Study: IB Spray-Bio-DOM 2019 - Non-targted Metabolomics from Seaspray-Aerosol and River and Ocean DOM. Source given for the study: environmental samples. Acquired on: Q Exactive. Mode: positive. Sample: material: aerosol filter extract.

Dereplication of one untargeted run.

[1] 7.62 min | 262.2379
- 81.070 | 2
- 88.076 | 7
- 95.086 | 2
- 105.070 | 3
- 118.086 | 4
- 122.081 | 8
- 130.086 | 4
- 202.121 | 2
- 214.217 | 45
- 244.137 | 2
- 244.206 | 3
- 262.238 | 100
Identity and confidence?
Ion formula C14H32NO3+; adduct and structure open. Estimated probability 0.98.
Annotated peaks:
- 81.070 = C6H9+ (C8H23NO3 lost)
- 88.076 = C4H10NO+ (C10H22O2 lost)
- 95.086 = C7H11+ (C7H21NO3 lost)
- 105.070 = C8H9+ (C6H23NO3 lost)
- 118.086 = C5H12NO2+ (C9H20O lost)
- 122.081 = C4H12NO3+ (C10H20 lost)
- 130.086 = C6H12NO2+ (C8H20O lost)
- 214.217 = C13H28NO+ (CH4O2 lost)
- 262.238 = C14H32NO3+ (precursor)

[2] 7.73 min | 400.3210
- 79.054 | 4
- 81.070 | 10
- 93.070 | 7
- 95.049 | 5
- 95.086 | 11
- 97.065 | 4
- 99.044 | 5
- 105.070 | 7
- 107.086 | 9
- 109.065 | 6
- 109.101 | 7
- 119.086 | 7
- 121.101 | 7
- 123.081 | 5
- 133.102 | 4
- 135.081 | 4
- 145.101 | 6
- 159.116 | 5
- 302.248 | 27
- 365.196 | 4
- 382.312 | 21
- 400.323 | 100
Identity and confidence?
Ion formula C26H42NO2+; adduct and structure open. Estimated probability 1.00.
Annotated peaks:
- 79.054 = C6H7+
- 81.070 = C6H9+
- 93.070 = C7H9+
- 95.049 = C6H7O+
- 95.086 = C7H11+
- 97.065 = C6H9O+
- 99.044 = C5H7O2+
- 105.070 = C8H9+
- 107.086 = C8H11+
- 109.065 = C7H9O+
- 109.101 = C8H13+
- 119.086 = C9H11+
- 135.081 = C9H11O+
- 145.101 = C11H13+
- 159.116 = C12H15+
- 302.248 = C20H32NO+ (C6H10O lost)
- 400.323 = C26H42NO2+ (precursor)

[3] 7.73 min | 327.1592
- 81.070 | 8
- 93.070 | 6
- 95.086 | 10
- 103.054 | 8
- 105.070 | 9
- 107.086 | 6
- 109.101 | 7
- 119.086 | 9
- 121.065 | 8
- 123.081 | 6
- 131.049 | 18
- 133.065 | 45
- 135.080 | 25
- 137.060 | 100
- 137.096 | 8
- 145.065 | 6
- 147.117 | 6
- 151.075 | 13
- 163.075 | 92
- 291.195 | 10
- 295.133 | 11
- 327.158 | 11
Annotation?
Ion formula C20H23O4+; adduct and structure open. Estimated probability 1.00.
Annotated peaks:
- 81.070 = C6H9+
- 93.070 = C7H9+
- 95.086 = C7H11+
- 103.054 = C8H7+
- 105.070 = C8H9+
- 107.086 = C8H11+
- 109.101 = C8H13+
- 119.086 = C9H11+
- 121.065 = C8H9O+
- 131.049 = C9H7O+ (C11H16O3 lost)
- 133.065 = C9H9O+ (C11H14O3 lost)
- 135.080 = C9H11O+ (C11H12O3 lost)
- 137.060 = C8H9O2+ (C12H14O2 lost)
- 137.096 = C9H13O+ (C11H10O3 lost)
- 145.065 = C10H9O+ (C10H14O3 lost)
- 147.117 = C11H15+ (C9H8O4 lost)
- 151.075 = C9H11O2+ (C11H12O2 lost)
- 163.075 = C10H11O2+ (C10H12O2 lost)
- 295.133 = C19H19O3+ (CH4O lost)
- 327.158 = C20H23O4+ (precursor)

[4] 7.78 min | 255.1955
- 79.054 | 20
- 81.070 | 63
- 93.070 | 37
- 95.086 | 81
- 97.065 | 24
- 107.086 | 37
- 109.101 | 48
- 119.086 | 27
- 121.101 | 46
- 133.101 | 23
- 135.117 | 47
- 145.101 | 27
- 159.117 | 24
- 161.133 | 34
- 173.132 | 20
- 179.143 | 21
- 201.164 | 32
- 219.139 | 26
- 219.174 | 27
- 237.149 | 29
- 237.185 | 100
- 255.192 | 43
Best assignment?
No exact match. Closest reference: FA 18:2;O3 ([M+H-H2O]+ 311.2217), shifted by -56.0262 (-C3H4O). 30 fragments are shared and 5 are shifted. Ion formula C15H27O3+. The scaffold is a hypothesis.
Annotated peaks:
- 79.054 = C6H7+ (C9H20O3 lost)
- 81.070 = C6H9+ (C9H18O3 lost)
- 93.070 = C7H9+ (C8H18O3 lost)
- 95.086 = C7H11+ (C8H16O3 lost)
- 97.065 = C6H9O+ (C9H18O2 lost)
- 107.086 = C8H11+ (C7H16O3 lost)
- 109.101 = C8H13+ (C7H14O3 lost)
- 119.086 = C9H11+ (C6H16O3 lost)
- 135.117 = C10H15+ (C5H12O3 lost)
- 159.117 = C12H15+ (C3H12O3 lost)
- 161.133 = C12H17+ (C3H10O3 lost)
- 173.132 = C13H17+ (C2H10O3 lost)
- 179.143 = C12H19O+ (C3H8O2 lost)
- 201.164 = C15H21+ (3 H2O lost)
- 219.174 = C15H23O+ (2 H2O lost)
- 237.185 = C15H25O2+ (H2O lost)

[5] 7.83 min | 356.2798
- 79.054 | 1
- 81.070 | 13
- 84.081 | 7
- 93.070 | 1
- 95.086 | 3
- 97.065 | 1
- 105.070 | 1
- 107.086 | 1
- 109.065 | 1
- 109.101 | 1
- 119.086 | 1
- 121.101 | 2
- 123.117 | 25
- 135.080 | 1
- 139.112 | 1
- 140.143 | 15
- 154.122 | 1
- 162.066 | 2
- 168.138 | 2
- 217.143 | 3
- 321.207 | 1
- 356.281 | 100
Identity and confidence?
Ion C20H38NO4+, likely [M+H]+ of C20H37NO4; structure open. Class: Fatty Acyls. Estimated probability 0.95.
Annotated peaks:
- 79.054 = C6H7+
- 81.070 = C6H9+
- 84.081 = C5H10N+
- 93.070 = C7H9+
- 95.086 = C7H11+
- 97.065 = C6H9O+
- 105.070 = C8H9+
- 107.086 = C8H11+
- 109.065 = C7H9O+
- 109.101 = C8H13+
- 119.086 = C9H11+
- 123.117 = C9H15+
- 135.080 = C9H11O+
- 139.112 = C9H15O+
- 140.143 = C9H18N+
- 154.122 = C9H16NO+
- 168.138 = C10H18NO+ (C10H20O3 lost)
- 217.143 = C11H21O4+ (C9H17N lost)
- 356.281 = C20H38NO4+ (precursor)
Chance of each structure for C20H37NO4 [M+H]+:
- COC(=O)CCCCCCCCC(=O)OC1CC(C)(C)NC(C)(C)C1 (in silico), p=20%
- other, p=80%

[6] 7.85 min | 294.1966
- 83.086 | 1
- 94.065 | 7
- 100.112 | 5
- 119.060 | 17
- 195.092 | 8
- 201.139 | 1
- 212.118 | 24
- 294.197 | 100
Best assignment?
Ion C19H24N3+, likely [M+H]+ of C19H23N3; structure open. Estimated probability 0.98.
Annotated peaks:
- 83.086 = C6H11+
- 94.065 = C6H8N+
- 100.112 = C6H14N+ (C13H10N2 lost)
- 119.060 = C7H7N2+ (C12H17N lost)
- 195.092 = C13H11N2+ (C6H13N lost)
- 201.139 = C13H17N2+ (C6H7N lost)
- 212.118 = C13H14N3+ (C6H10 lost)
- 294.197 = C19H24N3+ (precursor)
Chance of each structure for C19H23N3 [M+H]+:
- 2-cyclohexyl-1,3-diphenylguanidine, c1ccc(NC(=NC2CCCCC2)Nc2ccccc2)cc1, p=30%
- other, p=70%

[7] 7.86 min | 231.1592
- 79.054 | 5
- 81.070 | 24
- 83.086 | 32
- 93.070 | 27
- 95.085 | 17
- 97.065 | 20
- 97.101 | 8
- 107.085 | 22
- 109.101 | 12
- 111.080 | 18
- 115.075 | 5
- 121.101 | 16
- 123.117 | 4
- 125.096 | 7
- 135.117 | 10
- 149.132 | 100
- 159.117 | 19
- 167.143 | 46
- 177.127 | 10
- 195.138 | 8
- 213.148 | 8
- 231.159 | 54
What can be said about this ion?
[M+H]+ of Dodecanedioic acid (C12H22O4); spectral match. OC(=O)CCCCCCCCCCC(=O)O Chain isomers are possible.
Annotated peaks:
- 79.054 = C6H7+ (C6H16O4 lost)
- 81.070 = C6H9+ (C6H14O4 lost)
- 83.086 = C6H11+ (C6H12O4 lost)
- 93.070 = C7H9+ (C5H14O4 lost)
- 95.085 = C7H11+ (C5H12O4 lost)
- 97.065 = C6H9O+ (C6H14O3 lost)
- 97.101 = C7H13+ (C5H10O4 lost)
- 107.085 = C8H11+ (C4H12O4 lost)
- 109.101 = C8H13+ (C4H10O4 lost)
- 111.080 = C7H11O+ (C5H12O3 lost)
- 115.075 = C6H11O2+ (C6H12O2 lost)
- 123.117 = C9H15+ (C3H8O4 lost)
- 125.096 = C8H13O+ (C4H10O3 lost)
- 135.117 = C10H15+ (C2H8O4 lost)
- 149.132 = C11H17+ (CH6O4 lost)
- 159.117 = C12H15+ (H8O4 lost)
- 167.143 = C11H19O+ (CH2O2 + H2O lost)
- 177.127 = C12H17O+ (3 H2O lost)
- 195.138 = C12H19O2+ (2 H2O lost)
- 213.148 = C12H21O3+ (H2O lost)
- 231.159 = C12H23O4+ (precursor)

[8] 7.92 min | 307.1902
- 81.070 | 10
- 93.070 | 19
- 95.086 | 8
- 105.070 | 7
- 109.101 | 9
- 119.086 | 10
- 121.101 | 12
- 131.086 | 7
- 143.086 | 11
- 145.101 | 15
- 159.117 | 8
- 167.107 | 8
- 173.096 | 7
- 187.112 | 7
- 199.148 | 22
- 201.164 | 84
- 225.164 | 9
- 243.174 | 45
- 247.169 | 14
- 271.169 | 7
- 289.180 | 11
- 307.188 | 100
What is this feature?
Level 3: related to the [M+H]+ ion of Burrodin, C=C1C(=O)OC2CC(C)C3C(O)CC(=O)C3(C)CC12, with +C3H6 (+42.0470 Da). 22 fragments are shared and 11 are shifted. Likely C18H26O4, observed as [M+H]+. Treat the relationship as a lead only.
Annotated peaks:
- 81.070 = C6H9+
- 93.070 = C7H9+
- 95.086 = C7H11+
- 105.070 = C8H9+
- 109.101 = C8H13+ (C10H14O4 lost)
- 119.086 = C9H11+ (C9H16O4 lost)
- 131.086 = C10H11+ (C8H16O4 lost)
- 143.086 = C11H11+ (C7H16O4 lost)
- 145.101 = C11H13+ (C7H14O4 lost)
- 159.117 = C12H15+ (C6H12O4 lost)
- 173.096 = C12H13O+ (C6H14O3 lost)
- 187.112 = C13H15O+ (C5H12O3 lost)
- 199.148 = C15H19+ (C3H8O4 lost)
- 201.164 = C15H21+ (C3H6O4 lost)
- 225.164 = C17H21+ (CH6O4 lost)
- 243.174 = C17H23O+ (CH2O2 + H2O lost)
- 247.169 = C16H23O2+ (C2H4O2 lost)
- 271.169 = C18H23O2+ (2 H2O lost)
- 289.180 = C18H25O3+ (H2O lost)
- 307.188 = C18H27O4+ (precursor)

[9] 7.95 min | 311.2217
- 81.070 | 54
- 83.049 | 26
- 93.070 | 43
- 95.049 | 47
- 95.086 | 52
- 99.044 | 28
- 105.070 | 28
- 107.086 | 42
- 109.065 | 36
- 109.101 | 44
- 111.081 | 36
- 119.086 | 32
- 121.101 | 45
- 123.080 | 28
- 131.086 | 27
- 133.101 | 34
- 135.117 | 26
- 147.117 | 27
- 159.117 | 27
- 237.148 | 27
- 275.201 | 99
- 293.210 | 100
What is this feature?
Ion formula C18H31O4+; adduct and structure open. Estimated probability 1.00.
Annotated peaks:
- 81.070 = C6H9+
- 83.049 = C5H7O+
- 93.070 = C7H9+
- 95.049 = C6H7O+
- 95.086 = C7H11+
- 99.044 = C5H7O2+
- 105.070 = C8H9+
- 107.086 = C8H11+
- 109.065 = C7H9O+
- 109.101 = C8H13+
- 111.081 = C7H11O+
- 119.086 = C9H11+ (C9H20O4 lost)
- 131.086 = C10H11+ (C8H20O4 lost)
- 135.117 = C10H15+ (C8H16O4 lost)
- 147.117 = C11H15+ (C7H16O4 lost)
- 159.117 = C12H15+ (C6H16O4 lost)
- 237.148 = C14H21O3+ (C4H10O lost)
- 275.201 = C18H27O2+ (2 H2O lost)
- 293.210 = C18H29O3+ (H2O lost)

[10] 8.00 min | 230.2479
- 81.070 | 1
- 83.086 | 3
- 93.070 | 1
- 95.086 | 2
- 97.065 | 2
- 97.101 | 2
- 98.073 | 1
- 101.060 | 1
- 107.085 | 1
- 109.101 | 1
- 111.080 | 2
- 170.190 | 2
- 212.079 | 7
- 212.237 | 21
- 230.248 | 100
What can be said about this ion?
Ion C14H32NO+, likely [M+H]+ of C14H31NO; structure open. Estimated probability 0.96.
Annotated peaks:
- 81.070 = C6H9+ (C8H23NO lost)
- 83.086 = C6H11+ (C8H21NO lost)
- 95.086 = C7H11+ (C7H21NO lost)
- 97.101 = C7H13+ (C7H19NO lost)
- 109.101 = C8H13+ (C6H19NO lost)
- 170.190 = C11H24N+ (C3H8O lost)
- 212.237 = C14H30N+ (H2O lost)
- 230.248 = C14H32NO+ (precursor)

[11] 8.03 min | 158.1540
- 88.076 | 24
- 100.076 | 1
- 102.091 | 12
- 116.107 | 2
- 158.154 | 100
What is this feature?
Ion C9H20NO+, likely [M+H]+ of C9H19NO; structure open. Estimated probability 1.00.
Annotated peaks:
- 88.076 = C4H10NO+ (C5H10 lost)
- 100.076 = C5H10NO+ (C4H10 lost)
- 102.091 = C5H12NO+ (C4H8 lost)
- 116.107 = C6H14NO+ (C3H6 lost)
- 158.154 = C9H20NO+ (precursor)
Chance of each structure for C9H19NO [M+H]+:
- Nonanamide, CCCCCCCCC(N)=O, p=30%
- other, p=70%

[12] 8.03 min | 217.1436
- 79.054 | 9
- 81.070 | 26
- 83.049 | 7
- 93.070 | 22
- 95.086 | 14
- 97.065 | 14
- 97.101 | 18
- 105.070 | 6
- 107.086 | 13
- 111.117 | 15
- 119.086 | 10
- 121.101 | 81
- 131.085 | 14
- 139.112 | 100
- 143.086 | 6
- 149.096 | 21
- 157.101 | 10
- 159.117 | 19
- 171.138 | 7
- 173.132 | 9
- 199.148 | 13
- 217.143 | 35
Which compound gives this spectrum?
C11H20O4, [M+H]+: 10-Methoxy-10-oxodecanoic acid or an isomer (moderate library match). COC(=O)CCCCCCCCC(=O)O.
Annotated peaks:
- 79.054 = C6H7+ (C5H14O4 lost)
- 81.070 = C6H9+ (C5H12O4 lost)
- 83.049 = C5H7O+ (C6H14O3 lost)
- 93.070 = C7H9+ (C4H12O4 lost)
- 95.086 = C7H11+ (C4H10O4 lost)
- 97.065 = C6H9O+ (C5H12O3 lost)
- 97.101 = C7H13+ (C4H8O4 lost)
- 105.070 = C8H9+ (C3H12O4 lost)
- 107.086 = C8H11+ (C3H10O4 lost)
- 111.117 = C8H15+ (C3H6O4 lost)
- 119.086 = C9H11+ (C2H10O4 lost)
- 131.085 = C10H11+ (CH10O4 lost)
- 139.112 = C9H15O+ (C2H6O3 lost)
- 149.096 = C10H13O+ (CH8O3 lost)
- 171.138 = C10H19O2+ (CH2O2 lost)
- 217.143 = C11H21O4+ (precursor)

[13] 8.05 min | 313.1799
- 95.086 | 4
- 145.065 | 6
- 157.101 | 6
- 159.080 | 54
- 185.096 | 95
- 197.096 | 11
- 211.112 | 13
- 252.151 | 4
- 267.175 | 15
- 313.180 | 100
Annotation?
Ion formula C20H25O3+; adduct and structure open. Class: Prenol lipids. Estimated probability 1.00.
Annotated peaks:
- 95.086 = C7H11+
- 145.065 = C10H9O+ (C10H16O2 lost)
- 157.101 = C12H13+ (C8H12O3 lost)
- 159.080 = C11H11O+ (C9H14O2 lost)
- 185.096 = C13H13O+ (C7H12O2 lost)
- 197.096 = C14H13O+ (C6H12O2 lost)
- 211.112 = C15H15O+ (C5H10O2 lost)
- 267.175 = C19H23O+ (CH2O2 lost)
- 313.180 = C20H25O3+ (precursor)

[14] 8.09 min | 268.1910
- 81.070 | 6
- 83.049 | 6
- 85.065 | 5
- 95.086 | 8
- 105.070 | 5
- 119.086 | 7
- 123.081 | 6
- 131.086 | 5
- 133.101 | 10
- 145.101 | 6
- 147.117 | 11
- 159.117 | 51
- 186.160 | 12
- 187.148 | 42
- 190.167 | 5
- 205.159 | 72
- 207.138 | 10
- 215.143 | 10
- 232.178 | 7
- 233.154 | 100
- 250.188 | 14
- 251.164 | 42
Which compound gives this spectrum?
Level 3: related to the [M+NH4]+ ion of parthenolide, C=C1C(=O)OC2C1CCC(C)=CCCC1(C)OC21, with +H2 (+2.0157 Da). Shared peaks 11, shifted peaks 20. Ion C15H26NO3+, neutral C15H22O3. Treat the relationship as a lead only.
Annotated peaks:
- 81.070 = C6H9+ (C9H17NO3 lost)
- 95.086 = C7H11+ (C8H15NO3 lost)
- 105.070 = C8H9+ (C7H17NO3 lost)
- 119.086 = C9H11+ (C6H15NO3 lost)
- 131.086 = C10H11+ (C5H15NO3 lost)
- 145.101 = C11H13+ (C4H13NO3 lost)
- 147.117 = C11H15+ (C4H11NO3 lost)
- 159.117 = C12H15+ (C3H11NO3 lost)
- 187.148 = C14H19+ (CH7NO3 lost)
- 205.159 = C14H21O+ (CH5NO2 lost)
- 215.143 = C15H19O+ (2 H2O + NH3 lost)
- 233.154 = C15H21O2+ (H2O + NH3 lost)
- 251.164 = C15H23O3+ (NH3 lost)

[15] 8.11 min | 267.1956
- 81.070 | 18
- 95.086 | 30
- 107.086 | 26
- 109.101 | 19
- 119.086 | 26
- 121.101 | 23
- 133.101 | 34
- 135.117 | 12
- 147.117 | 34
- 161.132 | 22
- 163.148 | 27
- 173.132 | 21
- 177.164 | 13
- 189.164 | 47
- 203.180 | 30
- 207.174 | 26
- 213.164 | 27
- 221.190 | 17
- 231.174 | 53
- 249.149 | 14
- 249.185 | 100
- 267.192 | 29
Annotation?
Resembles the [M+H-H2O]+ spectrum of 12,15-dihydroxy-7-methyl-8-oxabicyclo[11.3.0]hexadeca-2,10-dien-9-one (CC1CCCC=CC2CC(O)CC2C(O)C=CC(=O)O1, m/z 263.1642); the precursor differs by +H4. (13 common, 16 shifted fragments) Ion formula C16H27O3+. The scaffold is a hypothesis.
Annotated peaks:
- 81.070 = C6H9+ (C10H18O3 lost)
- 95.086 = C7H11+ (C9H16O3 lost)
- 107.086 = C8H11+ (C8H16O3 lost)
- 109.101 = C8H13+ (C8H14O3 lost)
- 119.086 = C9H11+ (C7H16O3 lost)
- 135.117 = C10H15+ (C6H12O3 lost)
- 147.117 = C11H15+ (C5H12O3 lost)
- 161.132 = C12H17+ (C4H10O3 lost)
- 163.148 = C12H19+ (C4H8O3 lost)
- 173.132 = C13H17+ (C3H10O3 lost)
- 177.164 = C13H21+ (C3H6O3 lost)
- 189.164 = C14H21+ (C2H6O3 lost)
- 203.180 = C15H23+ (CH2O2 + H2O lost)
- 207.174 = C14H23O+ (C2H4O2 lost)
- 213.164 = C16H21+ (3 H2O lost)
- 221.190 = C15H25O+ (CH2O2 lost)
- 231.174 = C16H23O+ (2 H2O lost)
- 249.185 = C16H25O2+ (H2O lost)

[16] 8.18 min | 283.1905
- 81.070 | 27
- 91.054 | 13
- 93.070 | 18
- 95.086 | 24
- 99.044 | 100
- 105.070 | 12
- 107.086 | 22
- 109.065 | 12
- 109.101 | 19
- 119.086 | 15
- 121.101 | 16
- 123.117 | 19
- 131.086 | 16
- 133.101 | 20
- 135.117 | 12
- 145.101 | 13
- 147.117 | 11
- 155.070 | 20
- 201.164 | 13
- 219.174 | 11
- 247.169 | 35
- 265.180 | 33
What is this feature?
Ion formula C16H27O4+; adduct and structure open. Estimated probability 0.98.
Annotated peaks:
- 81.070 = C6H9+
- 91.054 = C7H7+ (C9H20O4 lost)
- 93.070 = C7H9+ (C9H18O4 lost)
- 95.086 = C7H11+ (C9H16O4 lost)
- 99.044 = C5H7O2+ (C11H20O2 lost)
- 105.070 = C8H9+ (C8H18O4 lost)
- 107.086 = C8H11+ (C8H16O4 lost)
- 109.065 = C7H9O+ (C9H18O3 lost)
- 109.101 = C8H13+ (C8H14O4 lost)
- 119.086 = C9H11+ (C7H16O4 lost)
- 123.117 = C9H15+ (C7H12O4 lost)
- 131.086 = C10H11+ (C6H16O4 lost)
- 135.117 = C10H15+ (C6H12O4 lost)
- 145.101 = C11H13+ (C5H14O4 lost)
- 147.117 = C11H15+ (C5H12O4 lost)
- 155.070 = C8H11O3+ (C8H16O lost)
- 201.164 = C15H21+ (CH6O4 lost)
- 219.174 = C15H23O+ (CH2O2 + H2O lost)
- 247.169 = C16H23O2+ (2 H2O lost)
- 265.180 = C16H25O3+ (H2O lost)

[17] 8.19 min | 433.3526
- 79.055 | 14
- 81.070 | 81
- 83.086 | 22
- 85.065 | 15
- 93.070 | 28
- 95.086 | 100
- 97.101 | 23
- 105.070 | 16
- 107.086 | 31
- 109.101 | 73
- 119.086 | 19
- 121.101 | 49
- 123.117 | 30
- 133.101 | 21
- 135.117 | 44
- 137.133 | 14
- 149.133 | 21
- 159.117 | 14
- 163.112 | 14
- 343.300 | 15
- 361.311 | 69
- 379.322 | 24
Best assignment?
Ion C24H49O6+, likely [M+H]+ of C24H48O6; structure open. Class: Fatty Acyls. Estimated probability 0.97.
Annotated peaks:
- 79.055 = C6H7+
- 81.070 = C6H9+
- 83.086 = C6H11+
- 85.065 = C5H9O+
- 93.070 = C7H9+
- 95.086 = C7H11+
- 97.101 = C7H13+
- 105.070 = C8H9+
- 107.086 = C8H11+
- 109.101 = C8H13+
- 119.086 = C9H11+
- 123.117 = C9H15+
- 135.117 = C10H15+
- 137.133 = C10H17+
- 149.133 = C11H17+
- 159.117 = C12H15+
- 163.112 = C11H15O+
- 343.300 = C24H39O+ (H10O5 lost)
- 361.311 = C24H41O2+ (H8O4 lost)

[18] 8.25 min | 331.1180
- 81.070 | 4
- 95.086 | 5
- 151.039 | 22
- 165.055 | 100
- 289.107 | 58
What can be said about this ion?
Ion C18H19O6+, likely [M+H]+ of C18H18O6; structure open. Estimated probability 0.96.
Annotated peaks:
- 81.070 = C6H9+
- 95.086 = C7H11+
- 151.039 = C8H7O3+ (C10H12O3 lost)
- 165.055 = C9H9O3+ (C9H10O3 lost)
- 289.107 = C16H17O5+ (C2H2O lost)

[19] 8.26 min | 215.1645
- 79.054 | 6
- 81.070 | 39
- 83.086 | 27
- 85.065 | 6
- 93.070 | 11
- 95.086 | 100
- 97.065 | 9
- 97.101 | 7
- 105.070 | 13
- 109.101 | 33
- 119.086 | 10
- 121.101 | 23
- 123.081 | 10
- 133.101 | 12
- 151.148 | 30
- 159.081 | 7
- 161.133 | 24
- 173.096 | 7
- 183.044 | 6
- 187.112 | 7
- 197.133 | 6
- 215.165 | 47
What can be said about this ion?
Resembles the [M+H]+ spectrum of 3-Hydroxydecanoic acid (CCCCCCCC(O)CC(=O)O, m/z 189.1485); the precursor differs by +C2H2. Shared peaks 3, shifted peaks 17. So [M+H]+ of C12H22O3. The link is tentative.
Annotated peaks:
- 79.054 = C6H7+ (C6H16O3 lost)
- 81.070 = C6H9+ (C6H14O3 lost)
- 83.086 = C6H11+ (C6H12O3 lost)
- 85.065 = C5H9O+ (C7H14O2 lost)
- 93.070 = C7H9+ (C5H14O3 lost)
- 95.086 = C7H11+ (C5H12O3 lost)
- 97.065 = C6H9O+ (C6H14O2 lost)
- 97.101 = C7H13+ (C5H10O3 lost)
- 105.070 = C8H9+ (C4H14O3 lost)
- 109.101 = C8H13+ (C4H10O3 lost)
- 119.086 = C9H11+ (C3H12O3 lost)
- 161.133 = C12H17+ (3 H2O lost)
- 215.165 = C12H23O3+ (precursor)

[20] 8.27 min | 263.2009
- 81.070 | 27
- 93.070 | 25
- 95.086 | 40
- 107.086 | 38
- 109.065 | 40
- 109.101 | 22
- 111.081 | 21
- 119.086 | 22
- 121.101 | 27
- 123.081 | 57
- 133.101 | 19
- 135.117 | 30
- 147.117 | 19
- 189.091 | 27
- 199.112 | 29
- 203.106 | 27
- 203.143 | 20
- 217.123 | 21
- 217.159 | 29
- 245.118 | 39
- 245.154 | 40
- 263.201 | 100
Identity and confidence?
Ion formula C17H27O2+; adduct and structure open. Estimated probability 0.99.
Annotated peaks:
- 81.070 = C6H9+ (C11H18O2 lost)
- 93.070 = C7H9+ (C10H18O2 lost)
- 95.086 = C7H11+ (C10H16O2 lost)
- 107.086 = C8H11+ (C9H16O2 lost)
- 109.065 = C7H9O+ (C10H18O lost)
- 109.101 = C8H13+ (C9H14O2 lost)
- 111.081 = C7H11O+ (C10H16O lost)
- 119.086 = C9H11+ (C8H16O2 lost)
- 135.117 = C10H15+ (C7H12O2 lost)
- 147.117 = C11H15+ (C6H12O2 lost)
- 203.143 = C14H19O+ (C3H8O lost)
- 217.159 = C15H21O+ (C2H6O lost)
- 263.201 = C17H27O2+ (precursor)
